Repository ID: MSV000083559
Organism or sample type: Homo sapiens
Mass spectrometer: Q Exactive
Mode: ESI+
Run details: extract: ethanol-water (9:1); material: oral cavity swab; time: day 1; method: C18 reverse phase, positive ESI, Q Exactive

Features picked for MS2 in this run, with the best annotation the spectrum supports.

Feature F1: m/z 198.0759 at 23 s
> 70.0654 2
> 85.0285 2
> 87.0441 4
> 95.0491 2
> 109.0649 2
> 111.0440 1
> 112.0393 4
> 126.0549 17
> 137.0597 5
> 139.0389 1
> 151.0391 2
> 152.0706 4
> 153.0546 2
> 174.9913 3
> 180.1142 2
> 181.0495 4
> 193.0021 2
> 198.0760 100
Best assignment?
The ion is C9H12NO4+.
Peaks:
198.0760 = precursor
181.0495 = C9H9O4+ loss of NH3
153.0546 = C8H9O3+ loss of CH3NO
152.0706 = C8H10NO2+ loss of CH2O2
151.0391 = C8H7O3+ loss of CH5NO
139.0389 = C7H7O3+ loss of C2H5NO
137.0597 = C8H9O2+ loss of CH3NO2
126.0549 = C6H8NO2+ loss of C3H4O2
112.0393 = C5H6NO2+ loss of C4H6O2
111.0440 = C6H7O2+ loss of C3H5NO2
109.0649 = C7H9O+ loss of C2H3NO3
95.0491 = C6H7O+
87.0441 = C4H7O2+
85.0285 = C4H5O2+
70.0654 = C4H8N+

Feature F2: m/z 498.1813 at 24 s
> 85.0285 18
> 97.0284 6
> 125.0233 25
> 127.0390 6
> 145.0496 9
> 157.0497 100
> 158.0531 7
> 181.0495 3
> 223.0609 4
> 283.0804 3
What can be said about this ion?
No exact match. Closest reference: Orcinol gentiobioside, Cc1cc(O)cc(OC2OC(COC3OC(CO)C(O)C(O)C3O)C(O)C(O)C2O)c1 ([M+NH4]+ 466.1919), shifted by +31.9898 (+O2). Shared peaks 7, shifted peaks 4. Formula C19H28O14, [M+NH4]+. Treat the relationship as a lead only.
Peaks:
223.0609 = C11H11O5+
181.0495 = C9H9O4+
157.0497 = C7H9O4+
145.0496 = C6H9O4+
127.0390 = C6H7O3+
97.0284 = C5H5O2+
85.0285 = C4H5O2+

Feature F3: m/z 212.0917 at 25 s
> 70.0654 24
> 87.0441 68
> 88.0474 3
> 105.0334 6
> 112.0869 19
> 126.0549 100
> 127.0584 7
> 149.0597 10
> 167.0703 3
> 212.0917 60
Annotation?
The ion is C10H14NO4+. Class: Pyridines and derivatives.
Peaks:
212.0917 = precursor
149.0597 = C9H9O2+ loss of CH5NO2
126.0549 = C6H8NO2+ loss of C4H6O2
105.0334 = C7H5O+
87.0441 = C4H7O2+
70.0654 = C4H8N+
Possible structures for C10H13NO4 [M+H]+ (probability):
4-(3-hydroxy-2-methyl-4-oxo-1-pyridinyl)butanoic acid, Cc1c(O)c(=O)ccn1CCCC(=O)O (27%)
something else (73%)

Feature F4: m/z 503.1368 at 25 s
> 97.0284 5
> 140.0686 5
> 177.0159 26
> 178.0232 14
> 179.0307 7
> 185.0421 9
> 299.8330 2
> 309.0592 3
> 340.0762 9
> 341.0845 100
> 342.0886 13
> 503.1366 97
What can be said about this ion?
C19H28NaO14+; most likely C19H28O14 as [M+Na]+. No structure assigned. Class: Organooxygen compounds.
Peaks:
503.1366 = precursor
341.0845 = C13H18NaO9+
185.0421 = C6H10NaO5+
179.0307 = C7H8NaO4+
178.0232 = C7H7NaO4+•
177.0159 = C7H6NaO4+
97.0284 = C5H5O2+
Possible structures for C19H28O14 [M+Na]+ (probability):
COc1cc(O)cc(OC2OC(CO)C(O)C(O)C2O)c1OC1OC(CO)C(O)C(O)C1O (in silico) (11%)
COc1c(OC2OC(CO)C(O)C(O)C2O)ccc(OC2OC(CO)C(O)C(O)C2O)c1O (in silico) (4%)
COc1cc(OC2OC(CO)C(O)C(O)C2O)cc(O)c1OC1OC(CO)C(O)C(O)C1O (in silico) (4%)
something else (81%)

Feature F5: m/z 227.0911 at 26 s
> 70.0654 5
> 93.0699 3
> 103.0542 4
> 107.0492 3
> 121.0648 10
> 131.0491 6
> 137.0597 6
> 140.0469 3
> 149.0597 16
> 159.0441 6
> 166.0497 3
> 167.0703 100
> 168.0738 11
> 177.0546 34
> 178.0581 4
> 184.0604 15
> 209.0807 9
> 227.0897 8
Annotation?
C11H15O5+; most likely C11H14O5 as [M+H]+. No structure assigned.
Peaks:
227.0897 = precursor
209.0807 = C11H13O4+ loss of H2O
177.0546 = C10H9O3+ loss of CH6O2
167.0703 = C9H11O3+ loss of C2H4O2
159.0441 = C10H7O2+ loss of CH8O3
149.0597 = C9H9O2+ loss of C2H6O3
137.0597 = C8H9O2+ loss of C3H6O3
131.0491 = C9H7O+ loss of C2H8O4
121.0648 = C8H9O+

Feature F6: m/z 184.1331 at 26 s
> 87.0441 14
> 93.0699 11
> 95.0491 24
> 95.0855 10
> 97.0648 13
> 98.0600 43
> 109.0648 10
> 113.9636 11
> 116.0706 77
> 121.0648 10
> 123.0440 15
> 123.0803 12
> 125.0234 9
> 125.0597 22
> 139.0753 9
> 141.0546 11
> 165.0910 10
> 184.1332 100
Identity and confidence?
C10H18NO2+; most likely C10H17NO2 as [M+H]+. No structure assigned.
Peaks:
184.1332 = precursor
139.0753 = C8H11O2+ loss of C2H7N
125.0597 = C7H9O2+ loss of C3H9N
121.0648 = C8H9O+ loss of C2H9NO
116.0706 = C5H10NO2+ loss of C5H8
109.0648 = C7H9O+ loss of C3H9NO
98.0600 = C5H8NO+ loss of C5H10O
97.0648 = C6H9O+ loss of C4H9NO
95.0855 = C7H11+ loss of C3H7NO2
95.0491 = C6H7O+ loss of C4H11NO
93.0699 = C7H9+ loss of C3H9NO2
87.0441 = C4H7O2+ loss of C6H11N

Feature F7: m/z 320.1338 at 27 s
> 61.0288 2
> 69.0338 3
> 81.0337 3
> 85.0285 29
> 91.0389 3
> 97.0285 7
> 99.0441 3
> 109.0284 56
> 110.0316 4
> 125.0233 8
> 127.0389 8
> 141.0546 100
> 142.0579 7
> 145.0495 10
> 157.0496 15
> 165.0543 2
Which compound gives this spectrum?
C13H22NO8+; most likely C13H18O8 as [M+NH4]+. No structure assigned. Class: Organooxygen compounds.
Peaks:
157.0496 = C7H9O4+
145.0495 = C6H9O4+
141.0546 = C7H9O3+
127.0389 = C6H7O3+
125.0233 = C6H5O3+
109.0284 = C6H5O2+
97.0285 = C5H5O2+
85.0285 = C4H5O2+
Possible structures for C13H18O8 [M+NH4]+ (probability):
Methoxybenzenediol + O-Hex, COc1cc(O)ccc1OC1OC(CO)C(O)C(O)C1O (26%)
COc1cc(O)cc(OC2OC(CO)C(O)C(O)C2O)c1 (13%)
Tachioside, COc1cc(OC2OC(CO)C(O)C(O)C2O)ccc1O (12%)
COc1ccc(O)c(OC2OC(CO)C(O)C(O)C2O)c1 (7%)
COc1c(O)cccc1OC1OC(CO)C(O)C(O)C1O (6%)
something else (36%)

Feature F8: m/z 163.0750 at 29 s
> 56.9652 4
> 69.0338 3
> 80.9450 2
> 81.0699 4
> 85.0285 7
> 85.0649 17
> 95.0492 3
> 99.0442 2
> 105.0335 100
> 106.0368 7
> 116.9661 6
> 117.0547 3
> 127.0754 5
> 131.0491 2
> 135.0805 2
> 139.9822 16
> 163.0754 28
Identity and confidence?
The ion is C10H11O2+.
Peaks:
163.0754 = precursor
105.0335 = C7H5O+ loss of C3H6O
85.0285 = C4H5O2+ loss of C6H6
81.0699 = C6H9+ loss of C4H2O2
Possible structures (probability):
Benzoylacetone, CC(=O)CC(=O)c1ccccc1 as [M+H]+ (30%)
2-hydroxypropyl benzoate, CC(O)COC(=O)c1ccccc1 as [M+H-H2O]+ (4%)
something else (66%)

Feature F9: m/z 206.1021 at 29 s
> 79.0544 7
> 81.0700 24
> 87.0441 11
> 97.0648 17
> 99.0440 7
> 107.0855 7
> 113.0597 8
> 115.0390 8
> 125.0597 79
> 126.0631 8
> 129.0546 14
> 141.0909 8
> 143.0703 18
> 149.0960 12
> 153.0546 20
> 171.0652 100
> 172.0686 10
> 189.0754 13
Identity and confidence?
C8H16NO5+; most likely C8H12O5 as [M+NH4]+. No structure assigned.
Peaks:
189.0754 = C8H13O5+ loss of NH3
171.0652 = C8H11O4+ loss of H2O + NH3
153.0546 = C8H9O3+ loss of 2 H2O + NH3
143.0703 = C7H11O3+ loss of CH5NO2
129.0546 = C6H9O3+ loss of C2H7NO2
125.0597 = C7H9O2+ loss of CH7NO3
115.0390 = C5H7O3+ loss of C3H9NO2
113.0597 = C6H9O2+ loss of C2H7NO3
99.0440 = C5H7O2+
97.0648 = C6H9O+
87.0441 = C4H7O2+
81.0700 = C6H9+
79.0544 = C6H7+

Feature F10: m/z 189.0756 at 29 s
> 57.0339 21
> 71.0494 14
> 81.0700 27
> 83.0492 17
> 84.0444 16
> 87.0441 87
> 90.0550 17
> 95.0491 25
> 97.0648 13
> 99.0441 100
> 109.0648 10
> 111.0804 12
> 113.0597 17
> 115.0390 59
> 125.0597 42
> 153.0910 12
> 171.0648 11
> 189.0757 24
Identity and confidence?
The ion is C8H13O5+.
Peaks:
189.0757 = precursor
171.0648 = C8H11O4+ loss of H2O
125.0597 = C7H9O2+ loss of CH2O2 + H2O
115.0390 = C5H7O3+ loss of C3H6O2
113.0597 = C6H9O2+ loss of C2H4O3
111.0804 = C7H11O+ loss of CH2O4
109.0648 = C7H9O+ loss of CH4O4
99.0441 = C5H7O2+ loss of C3H6O3
97.0648 = C6H9O+ loss of C2H4O4
95.0491 = C6H7O+ loss of C2H6O4
87.0441 = C4H7O2+
83.0492 = C5H7O+
81.0700 = C6H9+
71.0494 = C4H7O+
57.0339 = C3H5O+

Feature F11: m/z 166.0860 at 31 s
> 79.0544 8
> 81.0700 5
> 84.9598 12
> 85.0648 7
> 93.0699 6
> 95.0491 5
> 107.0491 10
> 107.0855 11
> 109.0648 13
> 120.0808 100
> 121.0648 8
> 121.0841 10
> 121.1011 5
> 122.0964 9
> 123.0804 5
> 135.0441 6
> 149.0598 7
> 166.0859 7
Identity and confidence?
C9H12NO2+; most likely C9H11NO2 as [M+H]+. No structure assigned.
Peaks:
166.0859 = precursor
149.0598 = C9H9O2+ loss of NH3
135.0441 = C8H7O2+ loss of CH5N
122.0964 = C8H12N+ loss of CO2
121.0648 = C8H9O+ loss of CH3NO
120.0808 = C8H10N+ loss of CH2O2
109.0648 = C7H9O+ loss of C2H3NO
107.0855 = C8H11+ loss of CHNO2
107.0491 = C7H7O+ loss of C2H5NO
95.0491 = C6H7O+ loss of C3H5NO
93.0699 = C7H9+ loss of C2H3NO2
85.0648 = C5H9O+ loss of C4H3NO
81.0700 = C6H9+ loss of C3H3NO2
79.0544 = C6H7+ loss of C3H5NO2
Possible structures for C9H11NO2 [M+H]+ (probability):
Phenylalanine, NC(Cc1ccccc1)C(=O)O (44%)
something else (56%)

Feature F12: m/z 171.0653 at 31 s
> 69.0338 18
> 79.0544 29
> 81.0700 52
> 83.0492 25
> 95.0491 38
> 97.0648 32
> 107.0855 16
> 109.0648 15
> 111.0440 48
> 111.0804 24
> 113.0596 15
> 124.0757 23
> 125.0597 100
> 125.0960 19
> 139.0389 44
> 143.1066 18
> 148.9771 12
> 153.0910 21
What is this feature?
The ion is C8H11O4+.
Peaks:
139.0389 = C7H7O3+ loss of CH4O
125.0597 = C7H9O2+ loss of CH2O2
113.0596 = C6H9O2+ loss of C2H2O2
111.0440 = C6H7O2+ loss of C2H4O2
109.0648 = C7H9O+ loss of CH2O3
97.0648 = C6H9O+ loss of C2H2O3
95.0491 = C6H7O+ loss of C2H4O3
83.0492 = C5H7O+ loss of C3H4O3
81.0700 = C6H9+ loss of C2H2O4
79.0544 = C6H7+ loss of C2H4O4
69.0338 = C4H5O+

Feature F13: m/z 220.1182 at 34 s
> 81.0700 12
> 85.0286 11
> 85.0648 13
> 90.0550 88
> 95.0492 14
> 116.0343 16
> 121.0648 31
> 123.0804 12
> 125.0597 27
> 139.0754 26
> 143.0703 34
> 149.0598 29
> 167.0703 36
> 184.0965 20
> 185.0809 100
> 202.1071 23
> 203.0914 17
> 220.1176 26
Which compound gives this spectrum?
C9H18NO5+; most likely C9H17NO5 as [M+H]+. No structure assigned.
Peaks:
220.1176 = precursor
203.0914 = C9H15O5+ loss of NH3
202.1071 = C9H16NO4+ loss of H2O
185.0809 = C9H13O4+ loss of H2O + NH3
184.0965 = C9H14NO3+ loss of 2 H2O
167.0703 = C9H11O3+ loss of 2 H2O + NH3
149.0598 = C9H9O2+ loss of H9NO3
143.0703 = C7H11O3+ loss of C2H7NO2
139.0754 = C8H11O2+ loss of CH7NO3
125.0597 = C7H9O2+ loss of C2H9NO3
121.0648 = C8H9O+ loss of CH9NO4
116.0343 = C4H6NO3+
95.0492 = C6H7O+
90.0550 = C3H8NO2+
85.0648 = C5H9O+
85.0286 = C4H5O2+
81.0700 = C6H9+
Possible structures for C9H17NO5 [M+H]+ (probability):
pantothenic acid, CC(C)(CO)C(O)C(=O)NCCC(=O)O (28%)
something else (72%)

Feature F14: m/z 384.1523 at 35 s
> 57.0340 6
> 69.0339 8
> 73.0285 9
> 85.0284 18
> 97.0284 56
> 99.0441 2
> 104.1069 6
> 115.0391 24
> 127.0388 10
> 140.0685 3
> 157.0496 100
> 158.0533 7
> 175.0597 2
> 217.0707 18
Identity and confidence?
C14H26NO11+; most likely C14H22O11 as [M+NH4]+. No structure assigned. Class: Organooxygen compounds.
Peaks:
217.0707 = C9H13O6+
157.0496 = C7H9O4+
127.0388 = C6H7O3+
115.0391 = C5H7O3+
97.0284 = C5H5O2+
85.0284 = C4H5O2+
73.0285 = C3H5O2+
69.0339 = C4H5O+
57.0340 = C3H5O+

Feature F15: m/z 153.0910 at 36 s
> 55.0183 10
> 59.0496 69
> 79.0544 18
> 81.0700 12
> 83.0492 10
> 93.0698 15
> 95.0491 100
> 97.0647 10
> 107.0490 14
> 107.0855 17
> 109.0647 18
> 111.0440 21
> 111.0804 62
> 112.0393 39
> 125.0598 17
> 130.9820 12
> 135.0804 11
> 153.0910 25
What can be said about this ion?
The ion is C9H13O2+.
Peaks:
153.0910 = precursor
125.0598 = C7H9O2+ loss of C2H4
111.0804 = C7H11O+ loss of C2H2O
111.0440 = C6H7O2+ loss of C3H6
109.0647 = C7H9O+ loss of C2H4O
107.0855 = C8H11+ loss of CH2O2
107.0490 = C7H7O+ loss of C2H6O
97.0647 = C6H9O+ loss of C3H4O
95.0491 = C6H7O+ loss of C3H6O
93.0698 = C7H9+ loss of C2H4O2
83.0492 = C5H7O+ loss of C4H6O
81.0700 = C6H9+ loss of C3H4O2
79.0544 = C6H7+ loss of C3H6O2
59.0496 = C3H7O+ loss of C6H6O
55.0183 = C3H3O+ loss of C6H10O

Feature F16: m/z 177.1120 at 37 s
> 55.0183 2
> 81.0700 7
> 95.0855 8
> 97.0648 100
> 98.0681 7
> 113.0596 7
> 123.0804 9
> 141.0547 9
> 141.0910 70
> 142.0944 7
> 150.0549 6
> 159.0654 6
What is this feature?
C8H17O4+; most likely C8H16O4 as [M+H]+. No structure assigned.
Peaks:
141.0910 = C8H13O2+ loss of 2 H2O
113.0596 = C6H9O2+ loss of C2H8O2
97.0648 = C6H9O+ loss of C2H8O3
95.0855 = C7H11+ loss of CH6O4
81.0700 = C6H9+ loss of C2H8O4
Possible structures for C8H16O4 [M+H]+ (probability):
CC(O)C1(O)CCC(O)OC1C (in silico) (18%)
2,3-Dihydropyrenophorolic acid, CC(O)CCC(O)CCC(=O)O (4%)
something else (78%)

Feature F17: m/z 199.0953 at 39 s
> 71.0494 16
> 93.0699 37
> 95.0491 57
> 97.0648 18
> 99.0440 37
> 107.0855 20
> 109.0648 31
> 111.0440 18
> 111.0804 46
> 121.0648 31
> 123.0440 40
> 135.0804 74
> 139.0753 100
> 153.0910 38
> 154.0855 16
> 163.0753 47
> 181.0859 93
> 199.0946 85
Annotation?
No confident match or formula.

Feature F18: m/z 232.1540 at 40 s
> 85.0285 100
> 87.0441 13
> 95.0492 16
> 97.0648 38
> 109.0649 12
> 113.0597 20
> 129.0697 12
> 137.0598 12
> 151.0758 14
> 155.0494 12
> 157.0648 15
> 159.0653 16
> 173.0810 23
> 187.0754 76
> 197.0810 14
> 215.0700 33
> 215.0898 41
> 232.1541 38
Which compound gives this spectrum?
Lipid: CAR 4:0 (C11H21NO4, [M+H]+). The spectrum gives chain length, not branching or attachment site.
Peaks:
232.1541 = precursor
173.0810 = C8H13O4+ loss of C3H9N
159.0653 = C7H11O4+ loss of C4H11N
151.0758 = C9H11O2+ loss of C2H11NO2
137.0598 = C8H9O2+ loss of C3H13NO2
129.0697 = C10H9+
113.0597 = C6H9O2+
109.0649 = C7H9O+
97.0648 = C6H9O+
95.0492 = C6H7O+
87.0441 = C4H7O2+
85.0285 = C4H5O2+

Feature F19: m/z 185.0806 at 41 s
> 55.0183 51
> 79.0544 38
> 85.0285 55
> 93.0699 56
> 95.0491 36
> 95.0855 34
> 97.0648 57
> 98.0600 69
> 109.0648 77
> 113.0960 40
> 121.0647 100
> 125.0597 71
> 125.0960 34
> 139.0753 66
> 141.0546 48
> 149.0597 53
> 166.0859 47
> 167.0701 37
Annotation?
The ion is C9H13O4+.
Peaks:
167.0701 = C9H11O3+ loss of H2O
149.0597 = C9H9O2+ loss of 2 H2O
141.0546 = C7H9O3+ loss of C2H4O
139.0753 = C8H11O2+ loss of CH2O2
125.0597 = C7H9O2+ loss of C2H4O2
121.0647 = C8H9O+ loss of CH2O2 + H2O
113.0960 = C7H13O+ loss of C2O3
109.0648 = C7H9O+ loss of C2H4O3
97.0648 = C6H9O+ loss of C3H4O3
95.0855 = C7H11+ loss of C2H2O4
95.0491 = C6H7O+ loss of C3H6O3
93.0699 = C7H9+ loss of C2H4O4
85.0285 = C4H5O2+
79.0544 = C6H7+
55.0183 = C3H3O+

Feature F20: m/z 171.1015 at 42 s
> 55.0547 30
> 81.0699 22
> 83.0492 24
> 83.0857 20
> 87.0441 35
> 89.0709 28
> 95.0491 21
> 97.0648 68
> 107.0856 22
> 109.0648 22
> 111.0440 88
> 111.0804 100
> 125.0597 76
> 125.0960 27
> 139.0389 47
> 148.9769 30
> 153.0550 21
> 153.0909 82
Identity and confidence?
The ion is C9H15O3+.
Peaks:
153.0909 = C9H13O2+ loss of H2O
125.0597 = C7H9O2+ loss of C2H6O
111.0804 = C7H11O+ loss of C2H4O2
111.0440 = C6H7O2+ loss of C3H8O
109.0648 = C7H9O+ loss of C2H6O2
107.0856 = C8H11+ loss of CH2O2 + H2O
97.0648 = C6H9O+ loss of C3H6O2
95.0491 = C6H7O+ loss of C3H8O2
87.0441 = C4H7O2+ loss of C5H8O
83.0857 = C6H11+ loss of C3H4O3
83.0492 = C5H7O+ loss of C4H8O2
81.0699 = C6H9+ loss of C3H6O3
55.0547 = C4H7+

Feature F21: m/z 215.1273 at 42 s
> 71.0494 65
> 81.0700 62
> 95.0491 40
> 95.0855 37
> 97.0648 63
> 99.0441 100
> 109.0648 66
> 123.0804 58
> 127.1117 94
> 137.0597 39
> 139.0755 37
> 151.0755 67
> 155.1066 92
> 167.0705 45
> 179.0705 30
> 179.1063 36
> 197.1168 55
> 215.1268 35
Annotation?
The ion is C11H19O4+.
Peaks:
215.1268 = precursor
197.1168 = C11H17O3+ loss of H2O
179.1063 = C11H15O2+ loss of 2 H2O
167.0705 = C9H11O3+ loss of C2H8O
155.1066 = C9H15O2+ loss of C2H4O2
151.0755 = C9H11O2+ loss of C2H8O2
139.0755 = C8H11O2+ loss of C3H8O2
137.0597 = C8H9O2+ loss of C3H10O2
127.1117 = C8H15O+ loss of C3H4O3
109.0648 = C7H9O+
99.0441 = C5H7O2+
97.0648 = C6H9O+
95.0855 = C7H11+
95.0491 = C6H7O+
81.0700 = C6H9+
71.0494 = C4H7O+

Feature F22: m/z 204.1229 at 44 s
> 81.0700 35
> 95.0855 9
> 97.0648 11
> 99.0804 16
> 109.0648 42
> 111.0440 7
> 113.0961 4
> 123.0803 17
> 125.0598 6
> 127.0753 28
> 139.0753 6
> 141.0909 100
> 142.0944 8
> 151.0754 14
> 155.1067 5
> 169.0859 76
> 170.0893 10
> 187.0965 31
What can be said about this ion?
C9H18NO4+; most likely C9H14O4 as [M+NH4]+. No structure assigned.
Peaks:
187.0965 = C9H15O4+ loss of NH3
169.0859 = C9H13O3+ loss of H2O + NH3
151.0754 = C9H11O2+ loss of 2 H2O + NH3
141.0909 = C8H13O2+ loss of CH5NO2
139.0753 = C8H11O2+ loss of CH7NO2
127.0753 = C7H11O2+ loss of C2H7NO2
125.0598 = C7H9O2+ loss of C2H9NO2
113.0961 = C7H13O+ loss of C2H5NO3
111.0440 = C6H7O2+ loss of C3H11NO2
109.0648 = C7H9O+ loss of C2H9NO3
99.0804 = C6H11O+
97.0648 = C6H9O+
95.0855 = C7H11+
81.0700 = C6H9+

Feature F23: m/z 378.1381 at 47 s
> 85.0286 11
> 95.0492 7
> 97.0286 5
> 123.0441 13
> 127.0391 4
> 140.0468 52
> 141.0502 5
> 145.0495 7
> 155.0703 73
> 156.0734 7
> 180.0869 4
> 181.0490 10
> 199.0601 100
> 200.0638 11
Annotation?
Glucosyringic acid, COc1cc(C(=O)O)cc(OC)c1OC1OC(CO)C(O)C(O)C1O or a close isomer (C15H20O10, [M+NH4]+).
Peaks:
199.0601 = C9H11O5+
181.0490 = C9H9O4+
180.0869 = C6H14NO5+
155.0703 = C8H11O3+
145.0495 = C6H9O4+
140.0468 = C7H8O3+•
123.0441 = C7H7O2+
97.0286 = C5H5O2+
95.0492 = C6H7O+
85.0286 = C4H5O2+
Possible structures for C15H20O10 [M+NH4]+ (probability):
Glucosyringic acid, COc1cc(C(=O)O)cc(OC)c1OC1OC(CO)C(O)C(O)C1O (40%)
Benzoic acid + 1O, 2MeO, O-Hex, COc1cc(C(=O)OC2OC(CO)C(O)C(O)C2O)cc(OC)c1O (12%)
something else (48%)

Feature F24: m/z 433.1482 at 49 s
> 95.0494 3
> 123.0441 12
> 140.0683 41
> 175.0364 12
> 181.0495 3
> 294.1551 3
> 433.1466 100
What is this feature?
Not annotated.

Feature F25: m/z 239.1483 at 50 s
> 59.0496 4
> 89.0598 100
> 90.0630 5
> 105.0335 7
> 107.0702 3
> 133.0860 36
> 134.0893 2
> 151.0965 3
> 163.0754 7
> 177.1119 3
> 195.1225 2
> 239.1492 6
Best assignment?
The ion is C10H23O6+. Class: Organooxygen compounds. May be an in-source fragment.
Peaks:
239.1492 = precursor
105.0335 = C7H5O+
89.0598 = C4H9O2+

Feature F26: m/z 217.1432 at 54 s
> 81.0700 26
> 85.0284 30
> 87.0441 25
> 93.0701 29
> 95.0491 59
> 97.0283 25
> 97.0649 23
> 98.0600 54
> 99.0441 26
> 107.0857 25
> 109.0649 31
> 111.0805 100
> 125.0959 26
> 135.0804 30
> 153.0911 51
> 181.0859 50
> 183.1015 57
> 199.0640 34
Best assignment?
C11H21O4+; most likely C11H20O4 as [M+H]+. No structure assigned.
Peaks:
183.1015 = C10H15O3+ loss of CH6O
153.0911 = C9H13O2+ loss of C2H8O2
111.0805 = C7H11O+
109.0649 = C7H9O+
107.0857 = C8H11+
99.0441 = C5H7O2+
97.0649 = C6H9O+
97.0283 = C5H5O2+
95.0491 = C6H7O+
93.0701 = C7H9+
87.0441 = C4H7O2+
85.0284 = C4H5O2+
81.0700 = C6H9+

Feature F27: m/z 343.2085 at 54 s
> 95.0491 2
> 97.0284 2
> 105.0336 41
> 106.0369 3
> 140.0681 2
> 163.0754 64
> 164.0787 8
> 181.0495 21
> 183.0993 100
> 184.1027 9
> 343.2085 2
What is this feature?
The ion is C16H32NaO6+.
Peaks:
343.2085 = precursor
183.0993 = C8H16NaO3+
163.0754 = C10H11O2+
105.0336 = C7H5O+

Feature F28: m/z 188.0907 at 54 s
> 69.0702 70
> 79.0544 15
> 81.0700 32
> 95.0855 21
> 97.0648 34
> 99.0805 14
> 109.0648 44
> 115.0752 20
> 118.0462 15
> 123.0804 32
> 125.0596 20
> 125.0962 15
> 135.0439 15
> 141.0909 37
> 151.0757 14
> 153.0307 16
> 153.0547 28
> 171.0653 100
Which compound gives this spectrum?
C8H14NO4+; most likely C8H10O4 as [M+NH4]+. No structure assigned.
Peaks:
171.0653 = C8H11O4+ loss of NH3
153.0547 = C8H9O3+ loss of H2O + NH3
135.0439 = C8H7O2+ loss of 2 H2O + NH3
125.0596 = C7H9O2+ loss of CH5NO2
115.0752 = C6H11O2+ loss of C2H3NO2
109.0648 = C7H9O+ loss of CH5NO3
99.0805 = C6H11O+ loss of C2H3NO3
97.0648 = C6H9O+ loss of C2H5NO3
95.0855 = C7H11+ loss of CH3NO4
81.0700 = C6H9+
79.0544 = C6H7+
69.0702 = C5H9+

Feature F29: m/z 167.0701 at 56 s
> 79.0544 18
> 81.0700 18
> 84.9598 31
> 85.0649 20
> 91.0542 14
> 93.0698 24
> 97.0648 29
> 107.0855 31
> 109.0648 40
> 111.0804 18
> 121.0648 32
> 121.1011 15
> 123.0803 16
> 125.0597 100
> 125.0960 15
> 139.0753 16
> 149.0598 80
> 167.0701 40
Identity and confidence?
The ion is C9H11O3+.
Peaks:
167.0701 = precursor
149.0598 = C9H9O2+ loss of H2O
139.0753 = C8H11O2+ loss of CO
125.0597 = C7H9O2+ loss of C2H2O
121.0648 = C8H9O+ loss of CH2O2
111.0804 = C7H11O+ loss of C2O2
109.0648 = C7H9O+ loss of C2H2O2
97.0648 = C6H9O+ loss of C3H2O2
93.0698 = C7H9+ loss of C2H2O3
91.0542 = C7H7+ loss of C2H4O3
85.0649 = C5H9O+ loss of C4H2O2
81.0700 = C6H9+ loss of C3H2O3
79.0544 = C6H7+ loss of C3H4O3
